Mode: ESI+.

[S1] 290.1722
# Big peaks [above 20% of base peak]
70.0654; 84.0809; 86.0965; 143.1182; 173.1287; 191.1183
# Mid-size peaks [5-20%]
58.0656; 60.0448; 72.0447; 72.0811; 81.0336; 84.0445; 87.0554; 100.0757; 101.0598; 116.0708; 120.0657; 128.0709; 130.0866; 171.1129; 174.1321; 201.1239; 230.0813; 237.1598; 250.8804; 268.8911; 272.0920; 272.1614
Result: Ion C12H24N3O5+, likely [M+H]+ of C12H23N3O5; structure open. (p = 0.95). RT = 34 s.
Assigned peaks: m/z 58.0656 C3H8N+; m/z 60.0448 C2H6NO+; m/z 70.0654 C4H8N+; m/z 72.0447 C3H6NO+; m/z 72.0811 C4H10N+; m/z 81.0336 C5H5O+; m/z 84.0445 C4H6NO+; m/z 84.0809 C5H10N+; m/z 86.0965 C5H12N+; m/z 87.0554 C3H7N2O+; m/z 100.0757 C5H10NO+ (C7H14N2O4 lost); m/z 101.0598 C5H9O2+ (C7H15N3O3 lost); m/z 116.0708 C5H10NO2+ (C7H14N2O3 lost); m/z 120.0657 C4H10NO3+ (C8H14N2O2 lost); m/z 128.0709 C6H10NO2+ (C6H14N2O3 lost); m/z 130.0866 C6H12NO2+ (C6H12N2O3 lost); m/z 143.1182 C7H15N2O+ (C5H9NO4 lost); m/z 171.1129 C8H15N2O2+ (C4H9NO3 lost); m/z 173.1287 C8H17N2O2+ (C4H7NO3 lost); m/z 191.1183 C11H15N2O+ (CH9NO4 lost); m/z 201.1239 C9H17N2O3+ (C3H7NO2 lost); m/z 272.1614 C12H22N3O4+ (H2O lost)

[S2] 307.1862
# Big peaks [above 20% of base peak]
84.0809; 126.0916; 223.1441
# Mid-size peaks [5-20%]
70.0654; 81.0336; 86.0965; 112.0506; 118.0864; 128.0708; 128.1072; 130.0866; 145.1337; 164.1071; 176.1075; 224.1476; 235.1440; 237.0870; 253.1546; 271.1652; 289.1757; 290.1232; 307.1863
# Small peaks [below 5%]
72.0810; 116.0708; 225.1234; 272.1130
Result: Ion C13H27N2O6+, likely [M+H]+ of C13H26N2O6; structure open. Class: Organooxygen compounds. (p = 0.97). RT = 19 s.
Possible structures for C13H26N2O6 [M+H]+ (probability): CC(=O)NCCCCCNCC(=O)C(O)C(O)C(O)CO (in silico) (18%); CC(=O)NCCCCCNCC1(O)OC(CO)C(O)C1O (in silico) (3%); other (79%)
Assigned peaks: m/z 70.0654 C4H8N+; m/z 72.0810 C4H10N+; m/z 81.0336 C5H5O+; m/z 84.0809 C5H10N+; m/z 86.0965 C5H12N+; m/z 116.0708 C5H10NO2+ (C8H17NO4 lost); m/z 118.0864 C5H12NO2+ (C8H15NO4 lost); m/z 126.0916 C7H12NO+ (C6H15NO5 lost); m/z 128.0708 C6H10NO2+ (C7H17NO4 lost); m/z 128.1072 C7H14NO+ (C6H13NO5 lost); m/z 130.0866 C6H12NO2+ (C7H15NO4 lost); m/z 145.1337 C7H17N2O+ (C6H10O5 lost); m/z 164.1071 C10H14NO+ (C3H13NO5 lost); m/z 176.1075 C11H14NO+ (C2H13NO5 lost); m/z 223.1441 C12H19N2O2+ (CH8O4 lost); m/z 225.1234 C11H17N2O3+ (C2H10O3 lost); m/z 235.1440 C13H19N2O2+ (H8O4 lost); m/z 253.1546 C13H21N2O3+ (3 H2O lost); m/z 271.1652 C13H23N2O4+ (2 H2O lost); m/z 289.1757 C13H25N2O5+ (H2O lost); m/z 307.1863 C13H27N2O6+ precursor

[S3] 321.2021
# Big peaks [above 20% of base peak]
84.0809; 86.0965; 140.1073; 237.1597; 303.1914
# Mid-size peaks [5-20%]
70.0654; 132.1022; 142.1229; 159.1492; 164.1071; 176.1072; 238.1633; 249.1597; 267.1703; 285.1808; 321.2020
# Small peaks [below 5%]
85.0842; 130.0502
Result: Ion C14H29N2O6+, likely [M+H]+ of C14H28N2O6; structure open. (p = 0.97). RT = 21 s.
Possible structures for C14H28N2O6 [M+H]+ (probability): CCC(=O)NCCCCCNCC(=O)C(O)C(O)C(O)CO (in silico) (20%); other (80%)
Assigned peaks: m/z 70.0654 C4H8N+; m/z 84.0809 C5H10N+; m/z 86.0965 C5H12N+; m/z 130.0502 C5H8NO3+ (C9H21NO3 lost); m/z 132.1022 C6H14NO2+ (C8H15NO4 lost); m/z 140.1073 C8H14NO+ (C6H15NO5 lost); m/z 142.1229 C8H16NO+ (C6H13NO5 lost); m/z 159.1492 C8H19N2O+ (C6H10O5 lost); m/z 164.1071 C10H14NO+ (C4H15NO5 lost); m/z 176.1072 C11H14NO+ (C3H15NO5 lost); m/z 237.1597 C13H21N2O2+ (CH8O4 lost); m/z 249.1597 C14H21N2O2+ (H8O4 lost); m/z 267.1703 C14H23N2O3+ (3 H2O lost); m/z 285.1808 C14H25N2O4+ (2 H2O lost); m/z 303.1914 C14H27N2O5+ (H2O lost); m/z 321.2020 C14H29N2O6+ precursor

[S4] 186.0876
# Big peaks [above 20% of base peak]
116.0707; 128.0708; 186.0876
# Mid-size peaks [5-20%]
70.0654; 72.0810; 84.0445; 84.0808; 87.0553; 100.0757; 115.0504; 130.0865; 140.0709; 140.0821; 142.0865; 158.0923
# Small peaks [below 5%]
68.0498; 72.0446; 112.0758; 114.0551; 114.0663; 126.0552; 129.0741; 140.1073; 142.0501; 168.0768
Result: Best ion formula, uncertain: C7H12N3O3+. (p = 0.81). RT = 19 s.
Assigned peaks: m/z 68.0498 C4H6N+ (C3H6N2O3 lost); m/z 70.0654 C4H8N+ (C3H4N2O3 lost); m/z 72.0446 C3H6NO+ (C4H6N2O2 lost); m/z 72.0810 C4H10N+ (C3H2N2O3 lost); m/z 84.0445 C4H6NO+ (C3H6N2O2 lost); m/z 84.0808 C5H10N+ (C2H2N2O3 lost); m/z 87.0553 C3H7N2O+ (C4H5NO2 lost); m/z 100.0757 C5H10NO+ (C2H2N2O2 lost); m/z 112.0758 C6H10NO+ (CH2N2O2 lost); m/z 114.0551 C5H8NO2+ (C2H4N2O lost); m/z 114.0663 C4H8N3O+ (C3H4O2 lost); m/z 115.0504 C4H7N2O2+ (C3H5NO lost); m/z 116.0707 C5H10NO2+ (C2H2N2O lost); m/z 126.0552 C6H8NO2+ (CH4N2O lost); m/z 128.0708 C6H10NO2+ (CH2N2O lost); m/z 130.0865 C6H12NO2+ (CN2O lost); m/z 140.0821 C6H10N3O+ (CH2O2 lost); m/z 142.0501 C6H8NO3+ (CH4N2 lost); m/z 158.0923 C6H12N3O2+ (CO lost); m/z 168.0768 C7H10N3O2+ (H2O lost); m/z 186.0876 C7H12N3O3+ precursor

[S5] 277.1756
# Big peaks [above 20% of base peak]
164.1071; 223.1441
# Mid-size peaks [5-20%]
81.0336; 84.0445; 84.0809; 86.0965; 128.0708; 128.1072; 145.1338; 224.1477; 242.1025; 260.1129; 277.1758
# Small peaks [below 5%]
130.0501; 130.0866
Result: Ion C12H25N2O5+, likely [M+H]+ of C12H24N2O5; structure open. Class: Organooxygen compounds. (p = 0.95). RT = 19 s.
Possible structures for C12H24N2O5 [M+H]+ (probability): CC(=O)NCCCCCNCC(=O)C(O)C(O)CO (in silico) (15%); CC(=O)NCCCCCNCC1(O)OCC(O)C1O (in silico) (5%); other (80%)
Assigned peaks: m/z 81.0336 C5H5O+ (C7H20N2O4 lost); m/z 84.0445 C4H6NO+ (C8H19NO4 lost); m/z 84.0809 C5H10N+ (C7H15NO5 lost); m/z 86.0965 C5H12N+ (C7H13NO5 lost); m/z 128.0708 C6H10NO2+ (C6H15NO3 lost); m/z 128.1072 C7H14NO+ (C5H11NO4 lost); m/z 130.0501 C5H8NO3+ (C7H17NO2 lost); m/z 130.0866 C6H12NO2+ (C6H13NO3 lost); m/z 145.1338 C7H17N2O+ (C5H8O4 lost); m/z 164.1071 C10H14NO+ (C2H11NO4 lost); m/z 223.1441 C12H19N2O2+ (3 H2O lost); m/z 277.1758 C12H25N2O5+ precursor

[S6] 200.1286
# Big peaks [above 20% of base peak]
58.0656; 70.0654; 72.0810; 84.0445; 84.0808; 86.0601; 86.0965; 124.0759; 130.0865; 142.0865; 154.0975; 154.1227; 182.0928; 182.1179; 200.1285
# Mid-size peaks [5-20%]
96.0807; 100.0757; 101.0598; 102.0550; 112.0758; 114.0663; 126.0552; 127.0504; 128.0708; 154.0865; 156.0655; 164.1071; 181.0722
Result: The ion is C10H18NO3+. (p = 0.98). RT = 21 s.
Assigned peaks: m/z 58.0656 C3H8N+ (C7H10O3 lost); m/z 70.0654 C4H8N+ (C6H10O3 lost); m/z 72.0810 C4H10N+ (C6H8O3 lost); m/z 84.0445 C4H6NO+ (C6H12O2 lost); m/z 84.0808 C5H10N+ (C5H8O3 lost); m/z 86.0601 C4H8NO+ (C6H10O2 lost); m/z 86.0965 C5H12N+ (C5H6O3 lost); m/z 96.0807 C6H10N+ (C4H8O3 lost); m/z 100.0757 C5H10NO+ (C5H8O2 lost); m/z 101.0598 C5H9O2+ (C5H9NO lost); m/z 102.0550 C4H8NO2+ (C6H10O lost); m/z 112.0758 C6H10NO+ (C4H8O2 lost); m/z 124.0759 C7H10NO+ (C3H8O2 lost); m/z 126.0552 C6H8NO2+ (C4H10O lost); m/z 128.0708 C6H10NO2+ (C4H8O lost); m/z 130.0865 C6H12NO2+ (C4H6O lost); m/z 142.0865 C7H12NO2+ (C3H6O lost); m/z 154.0865 C8H12NO2+ (C2H6O lost); m/z 154.1227 C9H16NO+ (CH2O2 lost); m/z 156.0655 C7H10NO3+ (C3H8 lost); m/z 164.1071 C10H14NO+ (2 H2O lost); m/z 182.1179 C10H16NO2+ (H2O lost); m/z 200.1285 C10H18NO3+ precursor

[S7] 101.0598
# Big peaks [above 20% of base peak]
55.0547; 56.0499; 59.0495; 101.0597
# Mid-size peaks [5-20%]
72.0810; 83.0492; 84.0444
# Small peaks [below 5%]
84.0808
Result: The ion is C5H9O2+. May be an in-source fragment. (p = 1.00). RT = 18 s.
Assigned peaks: m/z 55.0547 C4H7+ (CH2O2 lost); m/z 59.0495 C3H7O+ (C2H2O lost); m/z 83.0492 C5H7O+ (H2O lost); m/z 101.0597 C5H9O2+ precursor

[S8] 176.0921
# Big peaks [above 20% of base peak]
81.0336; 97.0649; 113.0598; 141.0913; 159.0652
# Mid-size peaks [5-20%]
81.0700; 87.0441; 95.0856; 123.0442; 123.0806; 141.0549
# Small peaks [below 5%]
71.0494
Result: The ion is C7H14NO4+. (p = 1.00). RT = 38 s.
Assigned peaks: m/z 71.0494 C4H7O+ (C3H7NO3 lost); m/z 81.0336 C5H5O+ (C2H9NO3 lost); m/z 81.0700 C6H9+ (CH5NO4 lost); m/z 87.0441 C4H7O2+ (C3H7NO2 lost); m/z 97.0649 C6H9O+ (CH5NO3 lost); m/z 113.0598 C6H9O2+ (CH5NO2 lost); m/z 123.0442 C7H7O2+ (2 H2O + NH3 lost); m/z 141.0549 C7H9O3+ (H2O + NH3 lost); m/z 159.0652 C7H11O4+ (NH3 lost)

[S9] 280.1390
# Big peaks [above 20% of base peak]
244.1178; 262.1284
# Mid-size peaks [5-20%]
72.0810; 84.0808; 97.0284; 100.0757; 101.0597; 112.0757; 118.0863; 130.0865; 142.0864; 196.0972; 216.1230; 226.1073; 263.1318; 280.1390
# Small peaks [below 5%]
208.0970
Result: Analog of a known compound (CC(CO)NC(C=O)C(O)C(O)C(O)CO); mass difference +42.0106, +C2H2O. (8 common, 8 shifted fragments) That gives C11H21NO7 ([M+H]+). The link is tentative. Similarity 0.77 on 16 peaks. RT = 17 s.
Assigned peaks: m/z 84.0808 C5H10N+ (C6H12O7 lost); m/z 97.0284 C5H5O2+ (C6H17NO5 lost); m/z 100.0757 C5H10NO+ (C6H12O6 lost); m/z 112.0757 C6H10NO+ (C5H12O6 lost); m/z 118.0863 C5H12NO2+ (C6H10O5 lost); m/z 130.0865 C6H12NO2+ (C5H10O5 lost); m/z 142.0864 C7H12NO2+ (C4H10O5 lost); m/z 196.0972 C10H14NO3+ (CH8O4 lost); m/z 208.0970 C11H14NO3+ (H8O4 lost); m/z 216.1230 C10H18NO4+ (CH2O2 + H2O lost); m/z 226.1073 C11H16NO4+ (3 H2O lost); m/z 244.1178 C11H18NO5+ (2 H2O lost); m/z 262.1284 C11H20NO6+ (H2O lost); m/z 280.1390 C11H22NO7+ precursor

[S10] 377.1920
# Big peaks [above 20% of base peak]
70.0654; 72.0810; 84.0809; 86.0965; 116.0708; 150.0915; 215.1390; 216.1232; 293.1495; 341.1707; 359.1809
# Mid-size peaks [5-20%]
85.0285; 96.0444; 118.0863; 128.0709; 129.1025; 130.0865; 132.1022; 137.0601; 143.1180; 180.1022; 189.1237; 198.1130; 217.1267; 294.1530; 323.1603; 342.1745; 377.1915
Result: Ion C16H29N2O8+, likely [M+H]+ of C16H28N2O8; structure open. Class: Carboxylic acids and derivatives. (p = 0.94). RT = 39 s.
Assigned peaks: m/z 70.0654 C4H8N+; m/z 72.0810 C4H10N+; m/z 84.0809 C5H10N+; m/z 85.0285 C4H5O2+; m/z 86.0965 C5H12N+; m/z 96.0444 C5H6NO+; m/z 116.0708 C5H10NO2+; m/z 118.0863 C5H12NO2+; m/z 128.0709 C6H10NO2+; m/z 129.1025 C6H13N2O+; m/z 130.0865 C6H12NO2+; m/z 132.1022 C6H14NO2+; m/z 137.0601 C8H9O2+; m/z 143.1180 C7H15N2O+; m/z 150.0915 C9H12NO+; m/z 180.1022 C10H14NO2+ (C6H15NO6 lost); m/z 189.1237 C8H17N2O3+ (C8H12O5 lost); m/z 198.1130 C10H16NO3+ (C6H13NO5 lost); m/z 215.1390 C10H19N2O3+ (C6H10O5 lost); m/z 216.1232 C10H18NO4+ (C6H11NO4 lost); m/z 293.1495 C15H21N2O4+ (CH8O4 lost); m/z 323.1603 C16H23N2O5+ (3 H2O lost); m/z 341.1707 C16H25N2O6+ (2 H2O lost); m/z 359.1809 C16H27N2O7+ (H2O lost); m/z 377.1915 C16H29N2O8+ precursor

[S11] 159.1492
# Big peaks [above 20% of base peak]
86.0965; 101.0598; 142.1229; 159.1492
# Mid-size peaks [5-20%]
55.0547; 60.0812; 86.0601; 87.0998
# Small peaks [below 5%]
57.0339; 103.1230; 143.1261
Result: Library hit: C3:0 Cadaverine; C8H18N2O; [M+H]+; CCC(=O)NCCCCCN. RT = 20 s.
Assigned peaks: m/z 55.0547 C4H7+ (C4H12N2O lost); m/z 57.0339 C3H5O+ (C5H14N2 lost); m/z 60.0812 C3H10N+ (C5H9NO lost); m/z 86.0601 C4H8NO+ (*CNC(=O)CC); m/z 86.0965 C5H12N+ (*CCCCCN); m/z 103.1230 C5H15N2+ (*NCCCCCN); m/z 142.1229 C8H16NO+ (NH3 lost); m/z 159.1492 C8H19N2O+ precursor

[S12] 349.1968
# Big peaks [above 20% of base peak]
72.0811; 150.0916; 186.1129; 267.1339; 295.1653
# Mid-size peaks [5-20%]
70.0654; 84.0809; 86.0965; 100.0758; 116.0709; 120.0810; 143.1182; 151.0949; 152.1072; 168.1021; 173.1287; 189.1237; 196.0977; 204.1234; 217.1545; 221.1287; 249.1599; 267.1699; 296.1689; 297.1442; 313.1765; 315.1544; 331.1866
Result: Ion C15H29N2O7+, likely [M+H]+ of C15H28N2O7; structure open. Class: Carboxylic acids and derivatives. (p = 0.91). RT = 33 s.
Assigned peaks: m/z 70.0654 C4H8N+; m/z 72.0811 C4H10N+; m/z 84.0809 C5H10N+; m/z 86.0965 C5H12N+; m/z 100.0758 C5H10NO+; m/z 116.0709 C5H10NO2+; m/z 120.0810 C8H10N+; m/z 143.1182 C7H15N2O+; m/z 150.0916 C9H12NO+ (C6H17NO6 lost); m/z 152.1072 C9H14NO+ (C6H15NO6 lost); m/z 168.1021 C9H14NO2+ (C6H15NO5 lost); m/z 173.1287 C8H17N2O2+ (C7H12O5 lost); m/z 186.1129 C9H16NO3+ (C6H13NO4 lost); m/z 189.1237 C8H17N2O3+ (C7H12O4 lost); m/z 204.1234 C9H18NO4+ (C6H11NO3 lost); m/z 217.1545 C10H21N2O3+ (C5H8O4 lost); m/z 221.1287 C12H17N2O2+ (C3H12O5 lost); m/z 249.1599 C14H21N2O2+ (CH8O5 lost); m/z 267.1339 C13H19N2O4+ (C2H10O3 lost); m/z 267.1699 C14H23N2O3+ (CH6O4 lost); m/z 295.1653 C15H23N2O4+ (3 H2O lost); m/z 297.1442 C14H21N2O5+ (CH8O2 lost); m/z 313.1765 C15H25N2O5+ (2 H2O lost); m/z 315.1544 C14H23N2O6+ (CH6O lost); m/z 331.1866 C15H27N2O6+ (H2O lost)

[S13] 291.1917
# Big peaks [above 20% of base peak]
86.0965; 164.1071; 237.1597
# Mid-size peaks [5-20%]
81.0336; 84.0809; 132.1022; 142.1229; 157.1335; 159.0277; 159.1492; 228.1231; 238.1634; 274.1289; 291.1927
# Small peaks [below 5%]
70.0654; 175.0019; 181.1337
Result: Best ion formula, uncertain: C13H27N2O5+. (p = 0.51). RT = 24 s.
Possible structures for C13H26N2O5 [M+H]+ (probability): CCC(=O)NCCCCCNCC(=O)C(O)C(O)CO (in silico) (13%); other (87%)
Assigned peaks: m/z 70.0654 C4H8N+; m/z 81.0336 C5H5O+; m/z 84.0809 C5H10N+; m/z 86.0965 C5H12N+; m/z 132.1022 C6H14NO2+ (C7H13NO3 lost); m/z 142.1229 C8H16NO+ (C5H11NO4 lost); m/z 157.1335 C8H17N2O+ (C5H10O4 lost); m/z 159.1492 C8H19N2O+ (C5H8O4 lost); m/z 164.1071 C10H14NO+ (C3H13NO4 lost); m/z 181.1337 C10H17N2O+ (C3H10O4 lost); m/z 228.1231 C11H18NO4+ (C2H9NO lost); m/z 237.1597 C13H21N2O2+ (3 H2O lost); m/z 291.1927 C13H27N2O5+ precursor

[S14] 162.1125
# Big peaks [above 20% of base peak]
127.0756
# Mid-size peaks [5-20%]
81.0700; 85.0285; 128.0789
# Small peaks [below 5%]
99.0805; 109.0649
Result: Level 3: related to the [M+NH4]+ ion of gamma-Octanolactone, CCCCC1CCC(=O)O1, with +O -CH2 (+1.9793 Da). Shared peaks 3, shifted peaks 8. Ion C7H16NO3+, neutral C7H12O3. The formula is firmer than the structure. RT = 38 s.
Assigned peaks: m/z 81.0700 C6H9+ (CH7NO3 lost); m/z 85.0285 C4H5O2+ (C3H11NO lost); m/z 99.0805 C6H11O+ (CH5NO2 lost); m/z 109.0649 C7H9O+ (2 H2O + NH3 lost); m/z 127.0756 C7H11O2+ (H2O + NH3 lost)

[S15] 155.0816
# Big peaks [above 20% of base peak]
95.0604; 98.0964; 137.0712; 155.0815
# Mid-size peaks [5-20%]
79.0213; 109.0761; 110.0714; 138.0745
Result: Ion C7H11N2O2+, likely [M+H]+ of C7H10N2O2; structure open. (p = 0.96). RT = 18 s.
Possible structures for C7H10N2O2 [M+H]+ (probability): 3-(1-methylimidazol-4-yl)propanoic acid, Cn1cnc(CCC(=O)O)c1 (13%); other (87%)
Assigned peaks: m/z 95.0604 C5H7N2+ (C2H4O2 lost); m/z 109.0761 C6H9N2+ (CH2O2 lost); m/z 137.0712 C7H9N2O+ (H2O lost); m/z 155.0815 C7H11N2O2+ precursor

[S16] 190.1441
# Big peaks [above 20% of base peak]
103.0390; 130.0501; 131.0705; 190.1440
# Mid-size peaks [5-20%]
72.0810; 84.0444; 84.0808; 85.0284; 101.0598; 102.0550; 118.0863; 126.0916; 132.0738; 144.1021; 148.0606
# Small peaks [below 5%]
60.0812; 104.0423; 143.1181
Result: The ion is C9H20NO3+. (p = 0.97). RT = 20 s.
Possible structures for C9H20NO3 [M]+ (probability): [(2R)-4-ethoxy-2-hydroxy-4-oxobutyl]-trimethylazanium, CCOC(=O)CC(O)C[N+](C)(C)C (39%); other (61%)
Assigned peaks: m/z 60.0812 C3H10N+ (C6H10O3 lost); m/z 72.0810 C4H10N+ (C5H10O3 lost); m/z 84.0444 C4H6NO+ (C5H14O2 lost); m/z 84.0808 C5H10N+ (C4H10O3 lost); m/z 85.0284 C4H5O2+ (C5H15NO lost); m/z 101.0598 C5H9O2+ (C4H11NO lost); m/z 102.0550 C4H8NO2+ (C5H12O lost); m/z 103.0390 C4H7O3+ (C5H13N lost); m/z 118.0863 C5H12NO2+ (C4H8O lost); m/z 126.0916 C7H12NO+ (C2H8O2 lost); m/z 131.0705 C6H11O3+ (C3H9N lost); m/z 144.1021 C7H14NO2+ (C2H6O lost); m/z 190.1440 C9H20NO3+ precursor

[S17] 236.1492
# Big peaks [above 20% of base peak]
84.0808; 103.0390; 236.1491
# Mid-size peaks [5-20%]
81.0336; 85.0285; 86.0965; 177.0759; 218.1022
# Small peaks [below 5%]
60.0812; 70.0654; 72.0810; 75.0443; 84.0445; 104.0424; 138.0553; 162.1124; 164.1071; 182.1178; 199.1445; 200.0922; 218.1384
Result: The ion is C10H22NO5+. (p = 0.99). RT = 17 s.
Assigned peaks: m/z 60.0812 C3H10N+ (C7H12O5 lost); m/z 70.0654 C4H8N+ (C6H14O5 lost); m/z 72.0810 C4H10N+ (C6H12O5 lost); m/z 75.0443 C3H7O2+ (C7H15NO3 lost); m/z 81.0336 C5H5O+ (C5H17NO4 lost); m/z 84.0445 C4H6NO+ (C6H16O4 lost); m/z 84.0808 C5H10N+ (C5H12O5 lost); m/z 85.0285 C4H5O2+ (C6H17NO3 lost); m/z 86.0965 C5H12N+ (C5H10O5 lost); m/z 103.0390 C4H7O3+ (C6H15NO2 lost); m/z 138.0553 C7H8NO2+ (C3H14O3 lost); m/z 162.1124 C7H16NO3+ (C3H6O2 lost); m/z 164.1071 C10H14NO+ (H8O4 lost); m/z 177.0759 C7H13O5+ (C3H9N lost); m/z 182.1178 C10H16NO2+ (3 H2O lost); m/z 218.1384 C10H20NO4+ (H2O lost); m/z 236.1491 C10H22NO5+ precursor

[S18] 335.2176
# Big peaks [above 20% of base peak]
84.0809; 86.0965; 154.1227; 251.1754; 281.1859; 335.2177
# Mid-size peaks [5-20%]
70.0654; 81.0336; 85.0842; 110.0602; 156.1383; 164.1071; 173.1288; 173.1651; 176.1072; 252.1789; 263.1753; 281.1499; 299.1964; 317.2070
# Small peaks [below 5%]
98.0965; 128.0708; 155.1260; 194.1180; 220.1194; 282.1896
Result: Ion C15H31N2O6+, likely [M+H]+ of C15H30N2O6; structure open. (p = 0.97). RT = 26 s.
Possible structures for C15H30N2O6 [M+H]+ (probability): CCCC(=O)NCCCCCNCC(=O)C(O)C(O)C(O)CO (in silico) (11%); other (89%)
Assigned peaks: m/z 70.0654 C4H8N+; m/z 81.0336 C5H5O+; m/z 84.0809 C5H10N+; m/z 86.0965 C5H12N+; m/z 98.0965 C6H12N+; m/z 110.0602 C6H8NO+; m/z 128.0708 C6H10NO2+; m/z 154.1227 C9H16NO+ (C6H15NO5 lost); m/z 156.1383 C9H18NO+ (C6H13NO5 lost); m/z 164.1071 C10H14NO+ (C5H17NO5 lost); m/z 173.1288 C8H17N2O2+ (C7H14O4 lost); m/z 173.1651 C9H21N2O+ (C6H10O5 lost); m/z 176.1072 C11H14NO+ (C4H17NO5 lost); m/z 251.1754 C14H23N2O2+ (CH8O4 lost); m/z 263.1753 C15H23N2O2+ (H8O4 lost); m/z 281.1859 C15H25N2O3+ (3 H2O lost); m/z 299.1964 C15H27N2O4+ (2 H2O lost); m/z 317.2070 C15H29N2O5+ (H2O lost); m/z 335.2177 C15H31N2O6+ precursor

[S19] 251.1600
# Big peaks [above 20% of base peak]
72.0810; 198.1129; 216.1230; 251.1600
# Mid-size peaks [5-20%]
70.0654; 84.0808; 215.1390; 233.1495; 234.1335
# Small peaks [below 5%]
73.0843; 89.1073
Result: Ion C10H23N2O5+, likely [M+H]+ of C10H22N2O5; structure open. Class: Organooxygen compounds. (p = 1.00). RT = 13 s.
Possible structures for C10H22N2O5 [M+H]+ (probability): NCCCCNCC(=O)C(O)C(O)C(O)CO (in silico) (5%); NCCCCNC1C(O)OC(CO)C(O)C1O (in silico) (4%); NCCCCNCC1(O)OC(CO)C(O)C1O (in silico) (4%); NCCCCNC(C=O)C(O)C(O)C(O)CO (in silico) (3%); other (84%)
Assigned peaks: m/z 70.0654 C4H8N+ (C6H15NO5 lost); m/z 72.0810 C4H10N+ (C6H13NO5 lost); m/z 84.0808 C5H10N+ (C5H13NO5 lost); m/z 89.1073 C4H13N2+ (C6H10O5 lost); m/z 198.1129 C10H16NO3+ (2 H2O + NH3 lost); m/z 215.1390 C10H19N2O3+ (2 H2O lost); m/z 216.1230 C10H18NO4+ (H2O + NH3 lost); m/z 233.1495 C10H21N2O4+ (H2O lost); m/z 234.1335 C10H20NO5+ (NH3 lost); m/z 251.1600 C10H23N2O5+ precursor

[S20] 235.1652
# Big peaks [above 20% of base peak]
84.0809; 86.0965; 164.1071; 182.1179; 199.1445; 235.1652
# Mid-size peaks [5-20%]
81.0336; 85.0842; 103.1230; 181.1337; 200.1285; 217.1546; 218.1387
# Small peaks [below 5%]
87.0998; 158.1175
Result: Ion C10H23N2O4+, likely [M+H]+ of C10H22N2O4; structure open. Class: Organooxygen compounds. (p = 0.97). RT = 14 s.
Possible structures for C10H22N2O4 [M+H]+ (probability): 1-(5-aminopentylamino)-3,4,5-trihydroxypentan-2-one, NCCCCCNCC(=O)C(O)C(O)CO (39%); NCCCCCNCC1OC(O)C(O)C1O (in silico) (3%); other (58%)
Assigned peaks: m/z 81.0336 C5H5O+ (C5H18N2O3 lost); m/z 84.0809 C5H10N+ (C5H13NO4 lost); m/z 86.0965 C5H12N+ (C5H11NO4 lost); m/z 103.1230 C5H15N2+ (C5H8O4 lost); m/z 158.1175 C8H16NO2+ (C2H7NO2 lost); m/z 164.1071 C10H14NO+ (H9NO3 lost); m/z 181.1337 C10H17N2O+ (3 H2O lost); m/z 182.1179 C10H16NO2+ (2 H2O + NH3 lost); m/z 199.1445 C10H19N2O2+ (2 H2O lost); m/z 200.1285 C10H18NO3+ (H2O + NH3 lost); m/z 217.1546 C10H21N2O3+ (H2O lost); m/z 218.1387 C10H20NO4+ (NH3 lost); m/z 235.1652 C10H23N2O4+ precursor

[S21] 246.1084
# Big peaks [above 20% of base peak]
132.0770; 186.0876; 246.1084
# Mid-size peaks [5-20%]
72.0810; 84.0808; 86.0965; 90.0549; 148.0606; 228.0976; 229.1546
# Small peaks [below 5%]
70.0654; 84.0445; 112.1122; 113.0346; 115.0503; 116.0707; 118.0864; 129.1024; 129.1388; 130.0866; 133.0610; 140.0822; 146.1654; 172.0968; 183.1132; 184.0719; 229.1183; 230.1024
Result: The ion is C9H16N3O5+. (p = 0.97). RT = 19 s.
Assigned peaks: m/z 70.0654 C4H8N+ (C5H8N2O5 lost); m/z 72.0810 C4H10N+ (C5H6N2O5 lost); m/z 84.0445 C4H6NO+ (C5H10N2O4 lost); m/z 84.0808 C5H10N+ (C4H6N2O5 lost); m/z 86.0965 C5H12N+ (C4H4N2O5 lost); m/z 90.0549 C3H8NO2+ (C6H8N2O3 lost); m/z 112.1122 C7H14N+ (C2H2N2O5 lost); m/z 113.0346 C4H5N2O2+ (C5H11NO3 lost); m/z 115.0503 C4H7N2O2+ (C5H9NO3 lost); m/z 116.0707 C5H10NO2+ (C4H6N2O3 lost); m/z 118.0864 C5H12NO2+ (C4H4N2O3 lost); m/z 129.1024 C6H13N2O+ (C3H3NO4 lost); m/z 130.0866 C6H12NO2+ (C3H4N2O3 lost); m/z 132.0770 C4H10N3O2+ (C5H6O3 lost); m/z 133.0610 C4H9N2O3+ (C5H7NO2 lost); m/z 140.0822 C6H10N3O+ (C3H6O4 lost); m/z 148.0606 C5H10NO4+ (C4H6N2O lost); m/z 172.0968 C8H14NO3+ (CH2N2O2 lost); m/z 184.0719 C7H10N3O3+ (C2H6O2 lost); m/z 186.0876 C7H12N3O3+ (C2H4O2 lost); m/z 228.0976 C9H14N3O4+ (H2O lost); m/z 246.1084 C9H16N3O5+ precursor

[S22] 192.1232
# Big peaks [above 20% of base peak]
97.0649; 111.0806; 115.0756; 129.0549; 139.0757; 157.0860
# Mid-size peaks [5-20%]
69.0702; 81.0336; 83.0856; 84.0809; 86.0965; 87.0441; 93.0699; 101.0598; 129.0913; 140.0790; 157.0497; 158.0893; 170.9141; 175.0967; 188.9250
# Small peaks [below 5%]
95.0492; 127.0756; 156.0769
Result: The ion is C8H18NO4+. (p = 1.00). RT = 29 s.
Assigned peaks: m/z 69.0702 C5H9+ (C3H9NO4 lost); m/z 81.0336 C5H5O+ (C3H13NO3 lost); m/z 83.0856 C6H11+ (C2H7NO4 lost); m/z 87.0441 C4H7O2+ (C4H11NO2 lost); m/z 93.0699 C7H9+ (CH9NO4 lost); m/z 95.0492 C6H7O+ (C2H11NO3 lost); m/z 97.0649 C6H9O+ (C2H9NO3 lost); m/z 101.0598 C5H9O2+ (C3H9NO2 lost); m/z 111.0806 C7H11O+ (CH7NO3 lost); m/z 115.0756 C6H11O2+ (C2H7NO2 lost); m/z 127.0756 C7H11O2+ (CH7NO2 lost); m/z 129.0549 C6H9O3+ (C2H9NO lost); m/z 129.0913 C7H13O2+ (CH5NO2 lost); m/z 139.0757 C8H11O2+ (2 H2O + NH3 lost); m/z 157.0860 C8H13O3+ (H2O + NH3 lost); m/z 175.0967 C8H15O4+ (NH3 lost)

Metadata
Source: Homo sapiens
Acquired on: Q Exactive
Study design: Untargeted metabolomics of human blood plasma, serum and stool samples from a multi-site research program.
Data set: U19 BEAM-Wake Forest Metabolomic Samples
